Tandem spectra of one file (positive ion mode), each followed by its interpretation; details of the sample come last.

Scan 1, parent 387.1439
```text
69.0337=1015 C4H5O+
95.0492=1289 C6H7O+
99.0441=1411 C5H7O2+
107.0494=1662 C7H7O+
107.0857=1218 C8H11+
109.0648=1252 C7H9O+
109.1015=1282 C8H13+
123.0443=4299 C7H7O2+
123.0807=1119
137.0598=1561 C8H9O2+
137.0963=1345 C9H13O+
147.0442=2597 C9H7O2+
151.0393=5190 C8H7O3+
161.0961=1474 C11H13O+
163.0393=1476 C9H7O3+
165.0183=1241 C8H5O4+
165.0550=2561 C9H9O3+
165.0914=2810 C10H13O2+
167.0708=3850 C9H11O3+
181.0501=2134 C9H9O4+
203.0706=1825 C12H11O3+ loss of C9H12O4
207.1013=3108 C12H15O3+ loss of C9H8O4
231.0905=1382
235.0966=9999 C13H15O4+ loss of C8H8O3
272.1510=1556
303.0876=1245 C16H15O6+ loss of C5H8O
369.1348=1024 C21H21O6+ loss of H2O
387.1396=2566
```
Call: Tentative composition C21H23O7+. (p = 0.76). Eluted at 3.3 min.

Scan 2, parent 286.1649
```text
67.0547=684 C5H7+
70.0656=1092 C4H8N+
81.0702=498 C6H9+
93.0701=610 C7H9+ loss of C7H15NO5
95.0856=550 C7H11+ loss of C7H13NO5
97.0649=495 C6H9O+ loss of C8H15NO4
98.0602=638 C5H8NO+ loss of C9H16O4
109.1014=1223 C8H13+ loss of C6H11NO5
114.0552=1894 C5H8NO2+ loss of C9H16O3
119.0858=1433 C9H11+ loss of C5H13NO5
121.1014=704
137.0964=3606 C9H13O+ loss of C5H11NO4
154.1229=1666 C9H16NO+ loss of C5H8O4
163.1120=607 C11H15O+ loss of C3H9NO4
172.1335=4069 C9H18NO2+ loss of C5H6O3
199.0964=550 C10H15O4+ loss of C4H9NO
208.1338=1357 C12H18NO2+ loss of C2H6O3
221.0602=491
222.1495=611 C13H20NO2+ loss of CH2O2 + H2O
224.1649=2556 C13H22NO2+ loss of CH2O3
225.0917=646
226.1443=1752 C12H20NO3+ loss of C2H4O2
242.1755=4006 C13H24NO3+ loss of CO2
250.1441=2580 C14H20NO3+ loss of 2 H2O
253.0863=2298
254.0897=872
268.1547=2391 C14H22NO4+ loss of H2O
286.1651=9999 C14H24NO5+ precursor
```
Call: Composition C14H24NO5+; not identified further. (p = 0.99). Eluted at 3.3 min.

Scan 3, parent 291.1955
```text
71.0496=1355 C4H7O+
81.0701=1363 C6H9+
93.0702=1795 C7H9+ loss of C11H18O3
95.0857=1677 C7H11+ loss of C11H16O3
97.0649=1179 C6H9O+ loss of C12H18O2
99.0443=2467
105.0699=1462 C8H9+ loss of C10H18O3
107.0858=1911 C8H11+ loss of C10H16O3
109.0651=1982 C7H9O+ loss of C11H18O2
119.0857=1954 C9H11+ loss of C9H16O3
121.1015=1354
123.0807=2553
125.0964=1866
133.1016=1411
135.0806=2015
145.1014=1852 C11H13+ loss of C7H14O3
149.0965=2124 C10H13O+ loss of C8H14O2
159.1175=1167 C12H15+ loss of C6H12O3
161.0963=1205 C11H13O+ loss of C7H14O2
163.1121=5766 C11H15O+ loss of C7H12O2
171.1171=1147 C13H15+ loss of C5H12O3
175.1121=1246 C12H15O+ loss of C6H12O2
187.1121=1378
189.1279=1617 C13H17O+ loss of C5H10O2
205.1228=3632
255.1748=1202 C18H23O+ loss of 2 H2O
273.1854=3435 C18H25O2+ loss of H2O
291.1959=9999 C18H27O3+ precursor
```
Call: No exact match. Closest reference: Dihydroartemisinin, CC1CCC2C(C)C(O)OC3OC4(C)CCC1C32OO4 ([M+H-2H2O]+ 249.1485), shifted by +42.0470 (+C3H6). That gives C18H27O3+. The link is tentative. Eluted at 3.4 min.

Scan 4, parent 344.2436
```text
60.0449=2346 C2H6NO+
109.1014=906 C8H13+
153.0913=987 C9H13O2+ loss of C9H21NO3
154.1230=3767 C9H16NO+ loss of C9H18O4
171.1021=570 C9H15O3+ loss of C9H19NO2
172.1335=9999 C9H18NO2+ loss of C9H16O3
181.0498=984 C9H9O4+ loss of C9H25NO
212.1288=425 C11H18NO3+ loss of C7H16O2
230.1391=496 C11H20NO4+ loss of C7H14O
344.2449=940 C18H34NO5+ precursor
```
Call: Tentative composition C18H34NO5+. Another ion of the same compound would help confirm this. (p = 0.68). Eluted at 3.4 min.

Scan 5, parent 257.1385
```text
57.0340=1305 C3H5O+
67.0547=1907 C5H7+ loss of C8H14O5
69.0339=1162 C4H5O+ loss of C9H16O4
71.0495=533 C4H7O+ loss of C9H14O4
79.0546=522 C6H7+ loss of C7H14O5
81.0702=562 C6H9+ loss of C7H12O5
86.0604=463
91.0544=1442 C7H7+ loss of C6H14O5
93.0701=2242 C7H9+ loss of C6H12O5
95.0493=540 C6H7O+ loss of C7H14O4
95.0857=7299 C7H11+ loss of C6H10O5
99.0442=489 C5H7O2+ loss of C8H14O3
105.0339=514 C7H5O+ loss of C6H16O4
107.0494=1893 C7H7O+ loss of C6H14O4
107.0857=408 C8H11+ loss of C5H10O5
109.1014=4585 C8H13+ loss of C5H8O5
113.0597=454 C6H9O2+ loss of C7H12O3
119.0858=3996 C9H11+ loss of C4H10O5
137.0964=9999 C9H13O+ loss of C4H8O4
138.0996=519
155.1069=1025 C9H15O2+ loss of C4H6O3
157.1018=523 C12H13+ loss of CH8O5
165.0915=1351 C10H13O2+ loss of C3H8O3
171.1167=520
183.1016=438 C10H15O3+ loss of C3H6O2
197.1330=440
199.1486=701
257.1352=1824
```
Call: Composition C13H21O5+; not identified further. (p = 0.90). Eluted at 3.4 min.

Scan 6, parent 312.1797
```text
69.0339=1235 C4H5O+
71.0860=4394 C5H11+
81.0701=1467 C6H9+
93.0701=1328 C7H9+
95.0857=1193 C7H11+
99.0443=976 C5H7O2+
99.0807=3728 C6H11O+
105.0337=1616 C7H5O+
107.0859=1894 C8H11+
108.0810=7797 C7H10N+
109.0648=1116 C7H9O+
111.0805=1240 C7H11O+
121.1014=1151
123.0808=1068
125.0599=1445 C7H9O2+ loss of C9H17NO3
125.0961=1778
137.0963=969 C9H13O+ loss of C7H13NO4
149.0604=1241 C9H9O2+ loss of C7H17NO3
150.0915=6860 C9H12NO+ loss of C7H14O4
151.0393=6376 C8H7O3+ loss of C8H19NO2
167.1071=2732 C10H15O2+ loss of C6H11NO3
168.1017=4609 C9H14NO2+ loss of C7H12O3
196.0972=2481 C10H14NO3+ loss of C6H12O2
209.1170=1263 C12H17O3+ loss of C4H9NO2
248.1647=986 C15H22NO2+ loss of CH2O2 + H2O
266.1752=4411 C15H24NO3+ loss of CH2O2
294.1720=1016 C16H24NO4+ loss of H2O
312.1810=9999 C16H26NO5+ precursor
```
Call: Tentative composition C16H26NO5+. (p = 0.79). Eluted at 3.4 min.

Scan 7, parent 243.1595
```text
55.0548=518 C4H7+ loss of C9H16O4
57.0341=1108 C3H5O+ loss of C10H18O3
59.0497=897 C3H7O+ loss of C10H16O3
67.0547=1472 C5H7+ loss of C8H16O4
71.0496=733 C4H7O+ loss of C9H16O3
81.0702=5009 C6H9+ loss of C7H14O4
83.0858=2396 C6H11+ loss of C7H12O4
85.0650=416 C5H9O+ loss of C8H14O3
91.0544=417 C7H7+ loss of C6H16O4
93.0701=1625 C7H9+ loss of C6H14O4
95.0857=556 C7H11+ loss of C6H12O4
97.1013=492 C7H13+ loss of C6H10O4
105.0701=612 C8H9+ loss of C5H14O4
107.0857=472 C8H11+ loss of C5H12O4
109.1014=795 C8H13+ loss of C5H10O4
111.0807=842 C7H11O+ loss of C6H12O3
123.1170=9999 C9H15+ loss of C4H8O4
124.1205=433
133.1014=3635
141.1277=403 C9H17O+ loss of C4H6O3
151.1120=970 C10H15O+ loss of C3H8O3
169.1228=618 C10H17O2+ loss of C3H6O2
187.1332=4028 C10H19O3+ loss of C3H4O
243.1590=2807 C13H23O4+ precursor
```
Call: C13H23O4+; most likely C13H22O4 as [M+H]+. No structure assigned. (p = 0.96). Eluted at 3.5 min.

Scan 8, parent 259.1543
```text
55.0548=859 C4H7+
57.0340=2058 C3H5O+
67.0547=1132 C5H7+ loss of C8H16O5
69.0703=3142 C5H9+ loss of C8H14O5
79.0545=1212 C6H7+ loss of C7H16O5
81.0702=3855 C6H9+ loss of C7H14O5
83.0494=912 C5H7O+ loss of C8H16O4
93.0701=2844 C7H9+ loss of C6H14O5
95.0857=1506 C7H11+ loss of C6H12O5
97.0650=1705 C6H9O+ loss of C7H14O4
97.1013=2481 C7H13+ loss of C6H10O5
107.0857=940 C8H11+ loss of C5H12O5
111.1170=1341 C8H15+ loss of C5H8O5
121.1014=7826
131.0858=664 C10H11+ loss of C3H12O5
139.1120=9999 C9H15O+ loss of C4H8O4
149.0964=998 C10H13O+ loss of C3H10O4
185.1175=1070 C10H17O3+ loss of C3H6O2
203.1281=7856 C10H19O4+ loss of C3H4O
215.1281=898 C11H19O4+ loss of C2H4O
259.1537=6132 C13H23O5+ precursor
```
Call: Tentative composition C13H23O5+. (p = 0.88). Eluted at 3.5 min.
Chance of each structure for C13H22O5 [M+H]+: 10-(oxiran-2-ylmethoxy)-10-oxodecanoic acid, O=C(O)CCCCCCCCC(=O)OCC1CO1 (25%); none of these (75%)

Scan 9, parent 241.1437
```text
69.0703=1578 C5H9+ loss of C8H12O4
79.0546=854 C6H7+ loss of C7H14O4
81.0702=2435 C6H9+ loss of C7H12O4
93.0700=2680 C7H9+ loss of C6H12O4
95.0857=1272 C7H11+ loss of C6H10O4
97.0650=2314 C6H9O+ loss of C7H12O3
99.0442=1062 C5H7O2+ loss of C8H14O2
101.0599=3398 C5H9O2+ loss of C8H12O2
107.0857=1709 C8H11+ loss of C5H10O4
109.0649=764 C7H9O+ loss of C6H12O3
111.0806=1549 C7H11O+ loss of C6H10O3
121.1014=3957
123.1169=898 C9H15+ loss of C4H6O4
125.0600=1412 C7H9O2+ loss of C6H12O2
125.0963=770
127.0755=719 C7H11O2+ loss of C6H10O2
133.1013=868
139.1120=3584 C9H15O+ loss of C4H6O3
145.1015=1119 C11H13+ loss of C2H8O4
149.0965=723 C10H13O+ loss of C3H8O3
159.1170=839 C12H15+ loss of CH6O4
163.1119=865 C11H15O+ loss of C2H6O3
167.1067=753 C10H15O2+ loss of C3H6O2
177.1271=769 C12H17O+ loss of CH2O2 + H2O
203.1280=2355 C10H19O4+ loss of C3H2
205.1219=1171 C13H17O2+ loss of 2 H2O
223.1322=1382 C13H19O3+ loss of H2O
241.1430=9999 C13H21O4+ precursor
```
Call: Composition C13H21O4+; not identified further. (p = 0.98). Eluted at 3.5 min.
Chance of each structure for C13H20O4 [M+H]+: C#CCOC(=O)CCCCCCCCC(=O)O (in silico) (12%); none of these (88%)

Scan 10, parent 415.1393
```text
79.0546=958 C6H7+
81.0702=965 C6H9+
89.0599=1048 C4H9O2+
93.0700=749 C7H9+
95.0496=640 C6H7O+
95.0857=797 C7H11+
99.0445=705 C5H7O2+
107.0494=3840 C7H7O+
107.0856=1093 C8H11+
109.0652=1211 C7H9O+
109.1014=632 C8H13+
121.0652=640 C8H9O+
123.0439=609 C7H7O2+
123.0806=1087
125.0600=1162 C7H9O2+
125.0963=1010
135.0807=849
137.0598=765 C8H9O2+
145.0650=896 C10H9O+
149.0964=706 C10H13O+
167.0707=9999 C9H11O3+
181.0498=6420 C9H9O4+
195.0660=1285 C10H11O4+
201.0554=1795 C12H9O3+
205.0865=1004 C12H13O3+
233.0808=2561 C13H13O4+ loss of C9H10O4
387.1436=1422 C21H23O7+ loss of CO
415.1371=880 C22H23O8+ precursor
```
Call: Composition C22H23O8+; not identified further. (p = 0.99). Eluted at 3.5 min.
Chance of each structure: COc1cc(C=C(C=O)C(C=O)=Cc2cc(OC)c(O)c(OC)c2)cc(OC)c1O as [M+H]+ (19%); C=C(C(=O)c1cc(OC)c(O)c(OC)c1)C(CO)C(=O)c1cc(OC)c(O)c(OC)c1 as [M+H-H2O]+ (7%); COc1cc(C2OC(=O)C3C(c4cc(OC)c(O)c(OC)c4)OCC23)cc(OC)c1O as [M+H-H2O]+ (in silico) (4%); none of these (70%)

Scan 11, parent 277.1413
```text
81.0702=880 C6H9+ loss of C8H13NaO4
93.0700=804 C7H9+ loss of C7H13NaO4
95.0857=812 C7H11+ loss of C7H11NaO4
99.0440=502 C5H7O2+ loss of C9H15NaO2
105.0701=619 C8H9+ loss of C6H13NaO4
107.0857=959 C8H11+ loss of C6H11NaO4
109.0648=703 C7H9O+ loss of C7H13NaO3
109.1014=1053 C8H13+ loss of C6H9NaO4
111.0807=539 C7H11O+ loss of C7H11NaO3
119.0857=760 C9H11+ loss of C5H11NaO4
121.0651=436 C8H9O+ loss of C6H13NaO3
121.1016=790
123.0807=568
125.0599=623 C7H9O2+ loss of C7H13NaO2
125.0962=469
133.1015=1023
135.0807=719
137.0964=437 C9H13O+ loss of C5H9NaO3
145.1014=580 C11H13+ loss of C3H9NaO4
147.1171=463 C11H15+ loss of C3H7NaO4
149.0965=879 C10H13O+ loss of C4H9NaO3
157.1013=482 C12H13+ loss of C2H9NaO4
159.1171=596 C12H15+ loss of C2H7NaO4
171.1171=523 C13H15+ loss of CH7NaO4
189.1277=441 C13H17O+ loss of CH5NaO3
191.1069=459 C12H15O2+ loss of C2H7NaO2
259.1689=818
277.1417=9999 C14H22NaO4+ precursor
```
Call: Composition C14H22NaO4+; not identified further. Another ion of the same compound would help confirm this. (p = 0.98). Eluted at 3.7 min.

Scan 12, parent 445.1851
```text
81.0702=767 C6H9+
83.0858=831 C6H11+
93.0704=917 C7H9+
95.0857=725 C7H11+
97.0650=882 C6H9O+
107.0856=757 C8H11+
109.1013=723 C8H13+
119.0856=769 C9H11+
123.0443=9999 C7H7O2+
123.0806=872
125.0961=1087
133.1015=652
137.0600=649 C8H9O2+
139.0395=1097 C7H7O3+
147.0444=1352 C9H7O2+
151.0393=5781 C8H7O3+
151.0759=1025 C9H11O2+
153.0551=1903 C8H9O3+
163.0393=3266 C9H7O3+
165.0547=1650 C9H9O3+
165.0916=782 C10H13O2+
177.0545=1038 C10H9O3+
179.0699=951 C10H11O3+
247.1330=3964 C15H19O3+ loss of C9H10O5
275.1278=4348 C16H19O4+ loss of C8H10O4
285.0760=1717 C16H13O5+ loss of C8H16O3
293.1386=4606 C16H21O5+ loss of C8H8O3
303.0867=2905 C16H15O6+ loss of C8H14O2
```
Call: Composition C24H29O8+; not identified further. (p = 0.97). Eluted at 3.7 min.

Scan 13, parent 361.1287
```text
81.0700=3171 C6H9+
93.0700=5156 C7H9+
95.0858=5274 C7H11+
99.0442=4669 C5H7O2+
105.0700=3543 C8H9+
107.0492=5470 C7H7O+
107.0855=4775 C8H11+
109.0652=4991 C7H9O+
109.1013=3689 C8H13+
119.0496=3389 C8H7O+
119.0858=4593 C9H11+
121.0649=4585 C8H9O+
121.1011=3437
125.0965=5137
133.1018=3243
135.0810=3932
145.1019=3546 C11H13+
147.0440=3456 C9H7O2+
149.0966=4056 C10H13O+
161.0970=3179 C11H13O+
167.0705=9999 C9H11O3+ loss of C10H10O4
175.0390=4322 C10H7O3+ loss of C9H14O4
179.0706=7383 C10H11O3+ loss of C9H10O4
181.0864=3546 C10H13O3+ loss of C9H8O4
207.0656=4823 C11H11O4+ loss of C8H10O3
314.0789=3215 C17H14O6+•
329.1014=7193 C18H17O6+ loss of CH4O
343.1182=4621 C19H19O6+ loss of H2O
```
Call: Composition C19H21O7+; not identified further. (p = 1.00). Eluted at 3.7 min.

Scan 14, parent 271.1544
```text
57.0341=1337 C3H5O+
67.0547=1881 C5H7+
69.0703=677 C5H9+
79.0545=496 C6H7+ loss of C8H16O5
81.0702=2252 C6H9+ loss of C8H14O5
83.0494=597 C5H7O+ loss of C9H16O4
85.0651=449 C5H9O+ loss of C9H14O4
91.0544=2312 C7H7+ loss of C7H16O5
93.0701=1439 C7H9+ loss of C7H14O5
99.0442=443 C5H7O2+ loss of C9H16O3
105.0701=1916 C8H9+ loss of C6H14O5
107.0857=2802 C8H11+ loss of C6H12O5
109.0650=533 C7H9O+ loss of C7H14O4
109.1014=5717 C8H13+ loss of C6H10O5
123.1170=1348 C9H15+ loss of C5H8O5
127.0756=422 C7H11O2+ loss of C7H12O3
133.1014=9999
134.1046=507
151.1121=5908 C10H15O+ loss of C4H8O4
169.1226=1028 C10H17O2+ loss of C4H6O3
215.1282=510 C11H19O4+ loss of C3H4O
253.1428=522 C14H21O4+ loss of H2O
271.1534=2617 C14H23O5+ precursor
```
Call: Composition C14H23O5+; not identified further. (p = 0.99). Eluted at 3.8 min.

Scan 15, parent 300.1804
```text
67.0547=1752 C5H7+
71.0495=1518 C4H7O+
81.0701=1004 C6H9+
84.0811=1437 C5H10N+
91.0543=1064 C7H7+
93.0700=1271 C7H9+
95.0857=2241 C7H11+
99.0443=3625 C5H7O2+
107.0494=2004 C7H7O+ loss of C8H19NO4
107.0858=785 C8H11+ loss of C7H15NO5
109.0649=790 C7H9O+ loss of C8H17NO4
109.1014=1804 C8H13+ loss of C7H13NO5
110.0601=877 C6H8NO+ loss of C9H18O4
111.0806=677 C7H11O+ loss of C8H15NO4
119.0858=3271 C9H11+ loss of C6H15NO5
123.0805=863
125.0960=660
126.0913=866 C7H12NO+ loss of C8H14O4
128.0708=3073 C6H10NO2+ loss of C9H16O3
137.0964=9032 C9H13O+ loss of C6H13NO4
138.1280=9896 C9H16N+ loss of C6H10O5
140.0708=1610 C7H10NO2+ loss of C8H16O3
166.0870=823 C9H12NO2+ loss of C6H14O3
172.1339=1471 C9H18NO2+ loss of C6H8O3
240.1602=1463 C13H22NO3+ loss of C2H4O2
264.1601=2381 C15H22NO3+ loss of 2 H2O
282.1703=1043 C15H24NO4+ loss of H2O
300.1803=9999 C15H26NO5+ precursor
```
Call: Composition C15H26NO5+; not identified further. (p = 0.99). Eluted at 3.8 min.

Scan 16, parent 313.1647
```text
55.0548=2064 C4H7+
67.0547=1515 C5H7+
69.0340=1387 C4H5O+
69.0703=1076 C5H9+
79.0546=2077 C6H7+
81.0702=2531 C6H9+
83.0858=2171 C6H11+
93.0701=1064 C7H9+
97.0650=5375 C6H9O+
97.1014=7480 C7H13+
99.0442=938 C5H7O2+
107.0493=1273 C7H7O+
107.0857=2438 C8H11+
123.0806=960
125.0600=9999 C7H9O2+ loss of C9H16O4
125.0963=9330
135.0807=1166
141.0913=1033 C8H13O2+ loss of C8H12O4
143.0706=1798 C7H11O3+ loss of C9H14O3
151.0393=6708 C8H7O3+ loss of C8H18O3
153.0914=1703 C9H13O2+ loss of C7H12O4
169.0863=2820 C9H13O3+ loss of C7H12O3
171.1017=1512 C9H15O3+ loss of C7H10O3
189.1125=7729 C9H17O4+ loss of C7H8O2
249.1487=1122 C15H21O3+ loss of CH2O2 + H2O
277.1436=1462 C16H21O4+ loss of 2 H2O
295.1537=3630 C16H23O5+ loss of H2O
313.1637=3567 C16H25O6+ precursor
```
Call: Composition C16H25O6+; not identified further. (p = 0.98). Eluted at 3.8 min.

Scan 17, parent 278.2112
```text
67.0547=239 C5H7+
71.0495=298 C4H7O+
81.0702=387 C6H9+ loss of C11H19NO2
93.0702=435 C7H9+ loss of C10H19NO2
95.0495=235 C6H7O+ loss of C11H21NO
95.0858=492 C7H11+ loss of C10H17NO2
99.0443=347 C5H7O2+ loss of C12H21N
99.0805=248 C6H11O+ loss of C11H17NO
105.0700=347 C8H9+ loss of C9H19NO2
107.0857=453 C8H11+ loss of C9H17NO2
109.0650=1232 C7H9O+ loss of C10H19NO
109.1012=239 C8H13+ loss of C9H15NO2
111.0806=348 C7H11O+ loss of C10H17NO
119.0858=259 C9H11+ loss of C8H17NO2
121.1014=347
123.0807=296
125.0600=250 C7H9O2+ loss of C10H19N
127.1119=413 C8H15O+ loss of C9H13NO
133.1013=293
135.0805=308
135.1170=235 C10H15+ loss of C7H13NO2
147.1168=228 C11H15+ loss of C6H13NO2
149.0965=310 C10H13O+ loss of C7H15NO
149.1328=320 C11H17+ loss of C6H11NO2
163.1122=249 C11H15O+ loss of C6H13NO
175.1121=431 C12H15O+ loss of C5H13NO
260.2011=2710 C17H26NO+ loss of H2O
278.2116=9999 C17H28NO2+ precursor
```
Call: Composition C17H28NO2+; not identified further. (p = 0.99). Eluted at 3.8 min.

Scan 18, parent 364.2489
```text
249.1464=580
300.2327=185 C20H30NO+ loss of CH2O2 + H2O
318.2427=149 C20H32NO2+ loss of CH2O2
328.2275=740 C21H30NO2+ loss of 2 H2O
346.2384=3481 C21H32NO3+ loss of H2O
347.2411=445
364.2491=9999 C21H34NO4+ precursor
```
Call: Composition C21H34NO4+; not identified further. (p = 1.00). Eluted at 3.8 min.

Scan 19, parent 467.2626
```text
81.0701=464 C6H9+
83.0495=334 C5H7O+
89.0598=407 C4H9O2+
95.0857=362 C7H11+
99.0444=521 C5H7O2+
107.0859=558 C8H11+
109.0647=401 C7H9O+
119.0856=350 C9H11+
123.0419=751 C5H8NaO2+
123.0807=326
125.0963=574
165.0897=496 C8H14NaO2+
166.0968=626
195.0991=572 C9H16NaO3+
207.1004=420 C10H16NaO3+
211.0943=823 C9H16NaO4+
223.1314=796 C11H20NaO3+
225.1101=412 C10H18NaO4+
251.1256=926 C12H20NaO4+
265.1417=1186 C13H22NaO4+
267.1201=331 C12H20NaO5+
309.1675=469 C15H26NaO5+ loss of C8H14O3
315.1221=485
351.1783=1650 C17H28NaO6+ loss of C6H12O2
367.2104=370
409.2222=826
449.2526=820 C23H38NaO7+ loss of H2O
467.2626=9999 C23H40NaO8+ precursor
```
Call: C23H40NaO8+; most likely C23H40O8 as [M+Na]+. No structure assigned. (p = 0.95). Eluted at 3.9 min.

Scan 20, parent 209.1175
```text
55.0548=1985 C4H7+ loss of C8H10O3
67.0547=3217 C5H7+ loss of C7H10O3
69.0703=2096 C5H9+ loss of C7H8O3
71.0495=2174 C4H7O+ loss of C8H10O2
79.0545=5180 C6H7+ loss of C6H10O3
81.0702=4668 C6H9+ loss of C6H8O3
83.0858=2409
93.0700=8979 C7H9+ loss of C5H8O3
95.0493=2016 C6H7O+ loss of C6H10O2
95.0857=9999 C7H11+ loss of C5H6O3
97.0649=1880 C6H9O+ loss of C6H8O2
99.0442=2433
105.0701=1964 C8H9+ loss of C4H8O3
107.0493=2472 C7H7O+ loss of C5H10O2
107.0857=8051 C8H11+ loss of C4H6O3
117.0701=2424 C9H9+ loss of C3H8O3
119.0857=3061 C9H11+ loss of C3H6O3
121.0650=2912 C8H9O+ loss of C4H8O2
121.1013=4077
123.0806=3054
125.0599=2751 C7H9O2+ loss of C5H8O
133.1013=2264
135.1170=9979 C10H15+ loss of C2H2O3
145.1014=7797 C11H13+ loss of CH2O2 + H2O
149.0600=1667 C9H9O2+ loss of C3H8O
151.1120=3047
163.1120=9027 C11H15O+ loss of CH2O2
209.1170=2325 C12H17O3+ precursor
```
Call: Level 3: related to the [M+H]+ ion of Dihydroactinidiolide, CC1(C)CCCC2(C)OC(=O)C=C12, with +CO (+27.9949 Da). That gives C12H16O3 ([M+H]+). The scaffold is a hypothesis. Eluted at 3.9 min.

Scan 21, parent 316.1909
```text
71.0859=363 C5H11+
81.0701=357 C6H9+
93.0699=320 C7H9+
95.0856=508 C7H11+
107.0493=360 C7H7O+
107.0731=2304 C7H9N+•
107.0847=387 C8H11+
109.0650=384 C7H9O+
109.1013=320 C8H13+
119.0858=291 C9H11+ loss of C10H15NO3
121.0648=291 C8H9O+ loss of C11H17NO2
123.0809=412
133.1012=316
134.0601=319 C8H8NO+ loss of C11H18O2
135.0807=291
144.1389=575 C8H18NO+ loss of C11H8O2
145.1012=456 C11H13+ loss of C8H13NO3
149.0960=328 C10H13O+ loss of C9H13NO2
172.1110=346
173.1333=398 C13H17+ loss of C6H9NO3
175.1118=296 C12H15O+ loss of C7H11NO2
200.1067=453 C13H14NO+ loss of C6H12O2
209.1176=735 C12H17O3+ loss of C7H9N
218.1184=425 C13H16NO2+ loss of C6H10O
270.1855=2167 C18H24NO+ loss of CH2O2
288.1963=503 C18H26NO2+ loss of CO
298.1804=749 C19H24NO2+ loss of H2O
316.1910=9999 C19H26NO3+ precursor
```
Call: C19H26NO3+; most likely C19H25NO3 as [M+H]+. No structure assigned. (p = 0.79). Eluted at 3.9 min.

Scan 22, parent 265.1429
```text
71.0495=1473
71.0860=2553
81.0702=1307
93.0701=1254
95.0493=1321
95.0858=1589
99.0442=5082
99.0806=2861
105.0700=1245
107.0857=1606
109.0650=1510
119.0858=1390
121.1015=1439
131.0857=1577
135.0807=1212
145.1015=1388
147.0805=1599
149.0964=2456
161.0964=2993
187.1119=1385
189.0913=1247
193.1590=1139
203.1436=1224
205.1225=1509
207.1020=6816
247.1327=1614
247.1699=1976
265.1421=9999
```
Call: Not annotated. Eluted at 3.9 min.

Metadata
Instrument: Q Exactive
Method: C18 RP-UHPLC Q Exactive positive
Run type: blank
Project: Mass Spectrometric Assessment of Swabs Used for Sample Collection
